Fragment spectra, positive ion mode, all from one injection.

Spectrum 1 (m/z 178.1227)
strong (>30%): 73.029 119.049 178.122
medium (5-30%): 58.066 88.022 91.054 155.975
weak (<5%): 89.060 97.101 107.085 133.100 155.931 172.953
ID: The ion is C11H16NO+. Eluted at 2.8 min.
Annotated peaks: 178.122: C11H16NO+ precursor; 133.100: C10H13+ (CH3NO lost); 119.049: C8H7O+ (C3H9N lost); 91.054: C7H7+ (C4H9NO lost); 58.066: C3H8N+
Chance of each structure for C11H16NO [M]+: trimethyl(phenacyl)azanium, C[N+](C)(C)CC(=O)c1ccccc1 (40%); (2-formylphenyl)methyl-trimethylazanium, C[N+](C)(C)Cc1ccccc1C=O (14%); (3-formylphenyl)methyl-trimethylazanium, C[N+](C)(C)Cc1cccc(C=O)c1 (10%); (4-formylphenyl)methyl-trimethylazanium, C[N+](C)(C)Cc1ccc(C=O)cc1 (3%); none of these (33%)

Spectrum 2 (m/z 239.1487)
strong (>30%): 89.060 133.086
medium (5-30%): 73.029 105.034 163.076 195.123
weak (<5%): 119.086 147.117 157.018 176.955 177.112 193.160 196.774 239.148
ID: The ion is C10H23O6+. Class: Organooxygen compounds. Possibly formed in the source. Eluted at 3.0 min.
Annotated peaks: 239.148: C10H23O6+ precursor; 195.123: C8H19O5+ (C2H4O lost); 133.086: C6H13O3+; 105.034: C7H5O+; 89.060: C4H9O2+; 73.029: C3H5O2+

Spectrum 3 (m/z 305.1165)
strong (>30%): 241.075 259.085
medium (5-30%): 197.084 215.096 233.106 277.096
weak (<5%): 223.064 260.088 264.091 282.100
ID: Unassigned. Eluted at 3.0 min.

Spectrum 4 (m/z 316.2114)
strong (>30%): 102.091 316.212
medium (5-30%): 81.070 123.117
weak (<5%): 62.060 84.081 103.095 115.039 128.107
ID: C16H30NO5+; most likely C16H29NO5 as [M+H]+. No structure assigned. Class: Fatty Acyls. Eluted at 1.6 min.
Annotated peaks: 316.212: C16H30NO5+ precursor; 123.117: C9H15+; 115.039: C5H7O3+; 102.091: C5H12NO+; 81.070: C6H9+; 62.060: C2H8NO+
Chance of each structure for C16H29NO5 [M+H]+: COC(=O)CCC(=O)OCCN1C(C)(C)CC(O)CC1(C)C (11%); CC1(C)CC(OC(=O)CCCC(=O)O)CC(C)(C)N1CCO (in silico) (3%); COC(=O)CCC(=O)OC1CC(C)(C)N(CCO)C(C)(C)C1 (in silico) (3%); none of these (83%)

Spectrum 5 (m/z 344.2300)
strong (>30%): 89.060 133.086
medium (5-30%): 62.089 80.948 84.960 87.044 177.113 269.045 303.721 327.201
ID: [M+NH4]+ of C14H30O8: heptaethylene glycol, OCCOCCOCCOCCOCCOCCOCCO. Class: Organooxygen compounds. Eluted at 2.6 min.
Annotated peaks: 327.201: C14H31O8+ (NH3 lost); 177.113: C8H17O4+; 133.086: C6H13O3+; 89.060: C4H9O2+; 87.044: C4H7O2+
Chance of each structure for C14H30O8 [M+NH4]+: heptaethylene glycol, OCCOCCOCCOCCOCCOCCOCCO (94%); none of these (6%)

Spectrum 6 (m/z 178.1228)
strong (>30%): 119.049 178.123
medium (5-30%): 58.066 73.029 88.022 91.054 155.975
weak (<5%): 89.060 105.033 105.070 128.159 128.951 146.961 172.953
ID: The ion is C11H16NO+. Eluted at 2.6 min.
Annotated peaks: 178.123: C11H16NO+ precursor; 119.049: C8H7O+ (C3H9N lost); 105.070: C8H9+ (C3H7NO lost); 105.033: C7H5O+ (C4H11N lost); 91.054: C7H7+ (C4H9NO lost); 58.066: C3H8N+
Chance of each structure for C11H16NO [M]+: trimethyl(phenacyl)azanium, C[N+](C)(C)CC(=O)c1ccccc1 (40%); (2-formylphenyl)methyl-trimethylazanium, C[N+](C)(C)Cc1ccccc1C=O (14%); (3-formylphenyl)methyl-trimethylazanium, C[N+](C)(C)Cc1cccc(C=O)c1 (10%); (4-formylphenyl)methyl-trimethylazanium, C[N+](C)(C)Cc1ccc(C=O)cc1 (3%); none of these (33%)

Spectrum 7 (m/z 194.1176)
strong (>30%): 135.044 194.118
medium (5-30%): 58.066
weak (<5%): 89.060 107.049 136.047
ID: C11H16NO2+; most likely C11H16NO2 as [M]+. No structure assigned. Eluted at 2.8 min.
Annotated peaks: 194.118: C11H16NO2+ precursor; 135.044: C8H7O2+ (C3H9N lost); 107.049: C7H7O+ (C4H9NO lost); 58.066: C3H8N+
Chance of each structure for C11H16NO2 [M]+: (4-carboxyphenyl)methyl-trimethylazanium, C[N+](C)(C)Cc1ccc(C(=O)O)cc1 (57%); (3-carboxyphenyl)methyl-trimethylazanium, C[N+](C)(C)Cc1cccc(C(=O)O)c1 (6%); none of these (37%)

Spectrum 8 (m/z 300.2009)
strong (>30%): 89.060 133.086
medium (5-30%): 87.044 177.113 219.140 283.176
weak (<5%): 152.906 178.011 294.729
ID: [M+NH4]+ of C12H26O7: Hexaethylene glycol, OCCOCCOCCOCCOCCOCCO. Class: Organooxygen compounds. Eluted at 2.3 min.
Annotated peaks: 283.176: C12H27O7+ (NH3 lost); 133.086: C6H13O3+; 89.060: C4H9O2+; 87.044: C4H7O2+
Chance of each structure for C12H26O7 [M+NH4]+: Hexaethylene glycol, OCCOCCOCCOCCOCCOCCO (92%); none of these (8%)

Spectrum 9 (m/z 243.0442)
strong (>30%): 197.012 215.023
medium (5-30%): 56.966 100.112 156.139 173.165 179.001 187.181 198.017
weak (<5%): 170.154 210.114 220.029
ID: Unknown. Eluted at 2.2 min.

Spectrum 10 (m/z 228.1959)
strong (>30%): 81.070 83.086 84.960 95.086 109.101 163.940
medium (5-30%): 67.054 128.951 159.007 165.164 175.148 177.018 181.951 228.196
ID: The ion is C13H26NO2+. Eluted at 3.1 min.
Annotated peaks: 228.196: C13H26NO2+ precursor; 175.148: C13H19+ (2 H2O + NH3 lost); 165.164: C12H21+ (CH5NO2 lost); 109.101: C8H13+; 95.086: C7H11+; 83.086: C6H11+; 81.070: C6H9+; 67.054: C5H7+

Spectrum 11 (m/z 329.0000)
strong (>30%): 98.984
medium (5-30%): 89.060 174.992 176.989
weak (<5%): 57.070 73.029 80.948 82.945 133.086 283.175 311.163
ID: No annotation. Eluted at 3.7 min.

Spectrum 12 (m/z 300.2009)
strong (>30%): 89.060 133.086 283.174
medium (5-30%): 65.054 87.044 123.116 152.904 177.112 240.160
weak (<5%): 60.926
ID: [M+NH4]+ of C12H26O7: Hexaethylene glycol, OCCOCCOCCOCCOCCOCCO. Class: Organooxygen compounds. Eluted at 2.7 min.
Annotated peaks: 283.174: C12H27O7+ (NH3 lost); 133.086: C6H13O3+; 89.060: C4H9O2+; 87.044: C4H7O2+
Chance of each structure for C12H26O7 [M+NH4]+: Hexaethylene glycol, OCCOCCOCCOCCOCCOCCO (93%); none of these (7%)

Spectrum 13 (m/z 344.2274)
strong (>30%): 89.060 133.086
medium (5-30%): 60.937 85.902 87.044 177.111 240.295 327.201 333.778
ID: [M+NH4]+ of C14H30O8: heptaethylene glycol, OCCOCCOCCOCCOCCOCCOCCO. Class: Organooxygen compounds. Eluted at 2.8 min.
Annotated peaks: 327.201: C14H31O8+ (NH3 lost); 177.111: C8H17O4+; 133.086: C6H13O3+; 89.060: C4H9O2+; 87.044: C4H7O2+
Chance of each structure for C14H30O8 [M+NH4]+: heptaethylene glycol, OCCOCCOCCOCCOCCOCCOCCO (95%); none of these (5%)

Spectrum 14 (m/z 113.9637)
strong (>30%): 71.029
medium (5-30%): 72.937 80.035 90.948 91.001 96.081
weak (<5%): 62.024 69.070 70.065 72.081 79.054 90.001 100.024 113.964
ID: Unassigned. Eluted at 3.3 min.

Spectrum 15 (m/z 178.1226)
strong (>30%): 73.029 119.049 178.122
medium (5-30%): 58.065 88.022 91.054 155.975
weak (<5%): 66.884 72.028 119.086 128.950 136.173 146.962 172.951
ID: The ion is C11H16NO+. Eluted at 2.9 min.
Annotated peaks: 178.122: C11H16NO+ precursor; 119.086: C9H11+ (C2H5NO lost); 119.049: C8H7O+ (C3H9N lost); 91.054: C7H7+ (C4H9NO lost); 58.065: C3H8N+
Chance of each structure for C11H16NO [M]+: trimethyl(phenacyl)azanium, C[N+](C)(C)CC(=O)c1ccccc1 (40%); (2-formylphenyl)methyl-trimethylazanium, C[N+](C)(C)Cc1ccccc1C=O (14%); (3-formylphenyl)methyl-trimethylazanium, C[N+](C)(C)Cc1cccc(C=O)c1 (10%); (4-formylphenyl)methyl-trimethylazanium, C[N+](C)(C)Cc1ccc(C=O)cc1 (3%); none of these (33%)

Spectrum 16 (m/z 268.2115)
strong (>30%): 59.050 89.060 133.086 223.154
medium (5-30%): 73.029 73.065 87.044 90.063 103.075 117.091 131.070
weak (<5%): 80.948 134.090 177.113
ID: C12H30NO5+; most likely C12H26O5 as [M+NH4]+. No structure assigned. Class: Organooxygen compounds. Eluted at 1.7 min.
Annotated peaks: 223.154: C10H23O5+ (C2H7N lost); 133.086: C6H13O3+; 131.070: C6H11O3+; 117.091: C6H13O2+; 103.075: C5H11O2+; 89.060: C4H9O2+; 87.044: C4H7O2+; 73.065: C4H9O+; 73.029: C3H5O2+; 59.050: C3H7O+
Chance of each structure for C12H26O5 [M+NH4]+: 3,6,9,12,15-Pentaoxaheptadecane, CCOCCOCCOCCOCCOCC (38%); none of these (62%)

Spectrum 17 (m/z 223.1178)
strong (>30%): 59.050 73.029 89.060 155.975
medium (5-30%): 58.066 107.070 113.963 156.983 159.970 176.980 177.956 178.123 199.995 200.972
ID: C9H19O6+; most likely C9H18O6 as [M+H]+. No structure assigned. Class: Carboxylic acids and derivatives. Eluted at 1.5 min.
Annotated peaks: 107.070: C4H11O3+; 89.060: C4H9O2+; 73.029: C3H5O2+; 59.050: C3H7O+
Chance of each structure for C9H18O6 [M+H]+: 2-[2-[2-(2-hydroxyethoxy)ethoxy]ethoxy]ethyl formate, O=COCCOCCOCCOCCO (61%); none of these (39%)

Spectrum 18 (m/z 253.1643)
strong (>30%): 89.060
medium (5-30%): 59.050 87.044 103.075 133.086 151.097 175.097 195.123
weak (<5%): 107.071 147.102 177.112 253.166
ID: The ion is C11H25O6+. Class: Organooxygen compounds. Eluted at 1.5 min.
Annotated peaks: 253.166: C11H25O6+ precursor; 195.123: C8H19O5+ (C3H6O lost); 177.112: C8H17O4+ (C3H8O2 lost); 175.097: C8H15O4+ (C3H10O2 lost); 151.097: C6H15O4+; 133.086: C6H13O3+; 107.071: C4H11O3+; 103.075: C5H11O2+; 89.060: C4H9O2+; 87.044: C4H7O2+; 59.050: C3H7O+

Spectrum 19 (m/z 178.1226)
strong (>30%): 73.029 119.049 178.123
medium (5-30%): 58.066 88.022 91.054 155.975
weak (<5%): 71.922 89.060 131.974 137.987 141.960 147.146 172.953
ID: The ion is C11H16NO+. Eluted at 1.7 min.
Annotated peaks: 178.123: C11H16NO+ precursor; 119.049: C8H7O+ (C3H9N lost); 91.054: C7H7+ (C4H9NO lost); 58.066: C3H8N+
Chance of each structure for C11H16NO [M]+: trimethyl(phenacyl)azanium, C[N+](C)(C)CC(=O)c1ccccc1 (40%); (2-formylphenyl)methyl-trimethylazanium, C[N+](C)(C)Cc1ccccc1C=O (14%); (3-formylphenyl)methyl-trimethylazanium, C[N+](C)(C)Cc1cccc(C=O)c1 (10%); (4-formylphenyl)methyl-trimethylazanium, C[N+](C)(C)Cc1ccc(C=O)cc1 (3%); none of these (33%)

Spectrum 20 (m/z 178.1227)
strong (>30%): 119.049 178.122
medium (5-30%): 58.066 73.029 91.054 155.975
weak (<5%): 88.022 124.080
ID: The ion is C11H16NO+. Eluted at 3.4 min.
Annotated peaks: 178.122: C11H16NO+ precursor; 119.049: C8H7O+ (C3H9N lost); 91.054: C7H7+ (C4H9NO lost); 58.066: C3H8N+
Chance of each structure for C11H16NO [M]+: trimethyl(phenacyl)azanium, C[N+](C)(C)CC(=O)c1ccccc1 (40%); (2-formylphenyl)methyl-trimethylazanium, C[N+](C)(C)Cc1ccccc1C=O (14%); (3-formylphenyl)methyl-trimethylazanium, C[N+](C)(C)Cc1cccc(C=O)c1 (10%); (4-formylphenyl)methyl-trimethylazanium, C[N+](C)(C)Cc1ccc(C=O)cc1 (3%); none of these (33%)

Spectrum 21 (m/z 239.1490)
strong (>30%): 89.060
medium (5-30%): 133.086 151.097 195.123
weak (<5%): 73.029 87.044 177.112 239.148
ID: The ion is C10H23O6+. Eluted at 2.4 min.
Annotated peaks: 239.148: C10H23O6+ precursor; 195.123: C8H19O5+ (C2H4O lost); 177.112: C8H17O4+ (C2H6O2 lost); 151.097: C6H15O4+ (C4H8O2 lost); 133.086: C6H13O3+; 89.060: C4H9O2+; 73.029: C3H5O2+

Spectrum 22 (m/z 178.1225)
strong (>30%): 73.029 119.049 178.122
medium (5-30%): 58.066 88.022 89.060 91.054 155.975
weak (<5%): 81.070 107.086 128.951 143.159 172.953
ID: The ion is C11H16NO+. Eluted at 2.0 min.
Annotated peaks: 178.122: C11H16NO+ precursor; 119.049: C8H7O+ (C3H9N lost); 107.086: C8H11+ (C3H5NO lost); 91.054: C7H7+ (C4H9NO lost); 81.070: C6H9+ (C5H7NO lost); 58.066: C3H8N+
Chance of each structure for C11H16NO [M]+: trimethyl(phenacyl)azanium, C[N+](C)(C)CC(=O)c1ccccc1 (40%); (2-formylphenyl)methyl-trimethylazanium, C[N+](C)(C)Cc1ccccc1C=O (14%); (3-formylphenyl)methyl-trimethylazanium, C[N+](C)(C)Cc1cccc(C=O)c1 (10%); (4-formylphenyl)methyl-trimethylazanium, C[N+](C)(C)Cc1ccc(C=O)cc1 (3%); none of these (33%)

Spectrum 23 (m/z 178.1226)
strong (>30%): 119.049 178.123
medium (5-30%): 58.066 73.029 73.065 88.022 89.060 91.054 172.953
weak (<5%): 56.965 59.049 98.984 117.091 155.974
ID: The ion is C11H16NO+. Eluted at 1.4 min.
Annotated peaks: 178.123: C11H16NO+ precursor; 119.049: C8H7O+ (C3H9N lost); 91.054: C7H7+ (C4H9NO lost); 73.065: C4H9O+; 58.066: C3H8N+
Chance of each structure for C11H16NO [M]+: trimethyl(phenacyl)azanium, C[N+](C)(C)CC(=O)c1ccccc1 (40%); (2-formylphenyl)methyl-trimethylazanium, C[N+](C)(C)Cc1ccccc1C=O (14%); (3-formylphenyl)methyl-trimethylazanium, C[N+](C)(C)Cc1cccc(C=O)c1 (10%); (4-formylphenyl)methyl-trimethylazanium, C[N+](C)(C)Cc1ccc(C=O)cc1 (3%); none of these (33%)

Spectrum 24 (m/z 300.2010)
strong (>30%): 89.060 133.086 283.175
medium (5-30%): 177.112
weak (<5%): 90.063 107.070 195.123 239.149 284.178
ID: [M+NH4]+ of C12H26O7: Hexaethylene glycol, OCCOCCOCCOCCOCCOCCO. Class: Organooxygen compounds. Eluted at 1.5 min.
Annotated peaks: 283.175: C12H27O7+ (NH3 lost); 133.086: C6H13O3+; 89.060: C4H9O2+
Chance of each structure for C12H26O7 [M+NH4]+: Hexaethylene glycol, OCCOCCOCCOCCOCCOCCO (95%); none of these (5%)

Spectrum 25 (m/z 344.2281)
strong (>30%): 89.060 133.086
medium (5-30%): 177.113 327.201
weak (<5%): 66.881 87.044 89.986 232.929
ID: [M+NH4]+ of C14H30O8: heptaethylene glycol, OCCOCCOCCOCCOCCOCCOCCO. Class: Organooxygen compounds. Eluted at 1.7 min.
Annotated peaks: 327.201: C14H31O8+ (NH3 lost); 177.113: C8H17O4+; 133.086: C6H13O3+; 89.060: C4H9O2+
Chance of each structure for C14H30O8 [M+NH4]+: heptaethylene glycol, OCCOCCOCCOCCOCCOCCOCCO (96%); none of these (4%)

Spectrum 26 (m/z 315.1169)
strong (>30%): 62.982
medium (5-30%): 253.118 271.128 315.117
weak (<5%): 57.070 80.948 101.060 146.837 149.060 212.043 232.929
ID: Unassigned. Eluted at 3.3 min.

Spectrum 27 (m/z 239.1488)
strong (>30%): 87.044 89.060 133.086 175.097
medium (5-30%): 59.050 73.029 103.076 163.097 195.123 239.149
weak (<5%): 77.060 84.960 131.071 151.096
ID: C10H23O6+; most likely C10H22O6 as [M+H]+. No structure assigned. Class: Organooxygen compounds. Eluted at 1.3 min.
Annotated peaks: 239.149: C10H23O6+ precursor; 195.123: C8H19O5+ (C2H4O lost); 175.097: C8H15O4+ (C2H8O2 lost); 163.097: C7H15O4+ (C3H8O2 lost); 151.096: C6H15O4+ (C4H8O2 lost); 133.086: C6H13O3+; 103.076: C5H11O2+; 89.060: C4H9O2+; 87.044: C4H7O2+; 73.029: C3H5O2+; 59.050: C3H7O+
Chance of each structure for C10H22O6 [M+H]+: 2-[2-[2-(2,2-dimethoxyethoxy)ethoxy]ethoxy]ethanol, COC(COCCOCCOCCO)OC (50%); pentaethylene glycol, OCCOCCOCCOCCOCCO (24%); none of these (26%)

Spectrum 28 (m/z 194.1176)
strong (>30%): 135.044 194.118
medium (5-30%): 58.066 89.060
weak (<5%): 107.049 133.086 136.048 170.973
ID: The ion is C11H16NO2+. Possibly formed in the source. Eluted at 1.9 min.
Annotated peaks: 194.118: C11H16NO2+ precursor; 135.044: C8H7O2+ (C3H9N lost); 107.049: C7H7O+ (C4H9NO lost); 58.066: C3H8N+

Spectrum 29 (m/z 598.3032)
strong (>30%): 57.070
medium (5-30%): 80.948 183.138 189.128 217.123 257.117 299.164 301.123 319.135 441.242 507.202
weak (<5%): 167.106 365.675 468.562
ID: Not annotated. Eluted at 3.1 min.

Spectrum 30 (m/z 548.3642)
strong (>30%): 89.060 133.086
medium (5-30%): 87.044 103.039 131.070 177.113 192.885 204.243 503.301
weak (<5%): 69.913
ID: C24H54NO12+; most likely C24H50O12 as [M+NH4]+. No structure assigned. Eluted at 2.0 min.
Annotated peaks: 177.113: C8H17O4+; 133.086: C6H13O3+; 131.070: C6H11O3+; 103.039: C4H7O3+; 89.060: C4H9O2+; 87.044: C4H7O2+
Chance of each structure for C24H50O12 [M+NH4]+: CCOCCOCCOCCOCCOCCOCCOCCOCCOCCOCCOCCO (in silico) (13%); none of these (87%)

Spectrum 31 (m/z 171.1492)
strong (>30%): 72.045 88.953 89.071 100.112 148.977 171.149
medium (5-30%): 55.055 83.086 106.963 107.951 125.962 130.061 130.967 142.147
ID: C9H19N2O+; most likely C9H18N2O as [M+H]+. No structure assigned. Eluted at 3.7 min.
Annotated peaks: 171.149: C9H19N2O+ precursor; 100.112: C6H14N+ (C3H5NO lost); 89.071: C3H9N2O+ (C6H10 lost); 83.086: C6H11+ (C3H8N2O lost); 72.045: C3H6NO+ (C6H13N lost); 55.055: C4H7+
Chance of each structure for C9H18N2O [M+H]+: 3-Cyclohexyl-1,1-dimethylurea, CN(C)C(=O)NC1CCCCC1 (33%); 1-Cyclohexyl-3-ethylurea, CCNC(=O)NC1CCCCC1 (4%); none of these (63%)

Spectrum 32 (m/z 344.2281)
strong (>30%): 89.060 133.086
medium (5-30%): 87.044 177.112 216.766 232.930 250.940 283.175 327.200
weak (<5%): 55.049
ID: [M+NH4]+ of C14H30O8: heptaethylene glycol, OCCOCCOCCOCCOCCOCCOCCO. Class: Organooxygen compounds. Eluted at 1.4 min.
Annotated peaks: 327.200: C14H31O8+ (NH3 lost); 283.175: C12H27O7+ (C2H7NO lost); 177.112: C8H17O4+; 133.086: C6H13O3+; 89.060: C4H9O2+; 87.044: C4H7O2+
Chance of each structure for C14H30O8 [M+NH4]+: heptaethylene glycol, OCCOCCOCCOCCOCCOCCOCCO (94%); none of these (6%)

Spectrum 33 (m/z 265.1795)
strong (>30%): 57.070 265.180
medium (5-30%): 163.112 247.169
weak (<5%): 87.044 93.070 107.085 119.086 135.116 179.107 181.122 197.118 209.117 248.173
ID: The ion is C16H25O3+. Eluted at 3.7 min.
Annotated peaks: 265.180: C16H25O3+ precursor; 247.169: C16H23O2+ (H2O lost); 181.122: C11H17O2+ (C5H8O lost); 179.107: C11H15O2+ (C5H10O lost); 163.112: C11H15O+; 135.116: C10H15+; 119.086: C9H11+; 107.085: C8H11+; 87.044: C4H7O2+; 57.070: C4H9+

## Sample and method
Source given for the study: environmental samples
Acquired on: Q Exactive
Study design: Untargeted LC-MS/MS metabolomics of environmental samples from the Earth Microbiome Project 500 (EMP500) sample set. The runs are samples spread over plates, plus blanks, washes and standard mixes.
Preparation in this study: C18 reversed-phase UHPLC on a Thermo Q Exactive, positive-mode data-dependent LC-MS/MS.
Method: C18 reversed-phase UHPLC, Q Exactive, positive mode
Title: EMP 500 Metabolomics
Accession: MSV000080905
